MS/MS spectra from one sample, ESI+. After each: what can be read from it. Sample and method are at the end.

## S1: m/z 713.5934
121.101 7 C9H13+
135.116 10 C10H15+
247.241 24 C18H31+
265.251 82 C18H33O+
266.255 13
283.260 9 C18H35O2+
339.289 59 C21H39O3+
340.292 14
357.299 100 C21H41O4+
358.302 26
What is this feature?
Ion formula C42H81O8+; adduct and structure open. Likely class: Glycerolipids. Estimated probability 0.99. It comes off at 9.9 min.

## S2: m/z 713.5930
121.102 11 C9H13+
135.115 10 C10H15+
184.070 10
247.240 24 C18H31+
265.250 100 C18H33O+
266.255 17
339.288 66 C21H39O3+
340.295 14
357.300 99 C21H41O4+
358.303 30
Best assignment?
Ion formula C42H81O8+; adduct and structure open. Likely class: Glycerolipids. Estimated probability 0.99. It comes off at 9.9 min.

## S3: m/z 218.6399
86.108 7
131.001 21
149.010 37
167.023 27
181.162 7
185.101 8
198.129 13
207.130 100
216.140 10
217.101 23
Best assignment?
Unassigned. It comes off at 9.9 min.

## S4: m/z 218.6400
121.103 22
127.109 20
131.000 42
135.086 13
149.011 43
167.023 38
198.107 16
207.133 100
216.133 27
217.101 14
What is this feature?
Unassigned. It comes off at 10.0 min.

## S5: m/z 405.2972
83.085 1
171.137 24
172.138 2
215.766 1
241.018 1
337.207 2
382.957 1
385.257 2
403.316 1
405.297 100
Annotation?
Unassigned. It comes off at 10.0 min.

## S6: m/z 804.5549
86.096 7 C5H12N+
146.981 23 C2H5NaO4P+
184.072 68
185.076 6
599.501 5
621.487 32
622.485 17
745.480 18 C41H71NaO8P+ (loss of C3H9N)
746.473 9 C40H70NNaO8P+ (loss of C4H10)
804.552 100 C44H80NNaO8P+ (precursor)
Which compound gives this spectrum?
Ion formula C44H80NNaO8P+; adduct and structure open. Likely class: Glycerophospholipids. Estimated probability 0.98. It comes off at 10.0 min.

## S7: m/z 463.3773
165.090 52 C10H13O2+
166.096 4
177.090 9 C11H13O2+
203.105 7 C13H15O2+
205.120 7 C13H17O2+
427.304 4
427.356 100 C29H47O2+ (loss of 2 H2O)
428.359 31
429.363 6
445.370 12
What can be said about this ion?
Ion formula C29H51O4+; adduct and structure open. Likely class: Prenol lipids. Estimated probability 1.00. It comes off at 10.1 min.

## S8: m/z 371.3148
95.085 36 C7H11+
121.101 15 C9H13+
125.131 15 C9H17+
261.254 29 C19H33+
279.267 94 C19H35O+ (loss of C3H8O3)
280.275 15
353.302 100 C22H41O3+ (loss of H2O)
354.299 14
369.279 31
369.351 18
Identity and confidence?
Ion formula C22H43O4+; adduct and structure open. Estimated probability 0.92. It comes off at 10.3 min.

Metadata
Organism: Mus musculus
Acquired on: maXis
Preparation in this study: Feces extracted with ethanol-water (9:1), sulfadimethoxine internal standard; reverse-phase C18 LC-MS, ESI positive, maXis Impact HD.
Health: NASH, obesity, HCC
Material: feces
Genotype: wild type
Treatment: high-fat diet
Extract: ethanol-water (9:1)
Method: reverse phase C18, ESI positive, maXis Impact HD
Strain: C57Bl/6
Antibiotics: none
Time: 11 months
Title: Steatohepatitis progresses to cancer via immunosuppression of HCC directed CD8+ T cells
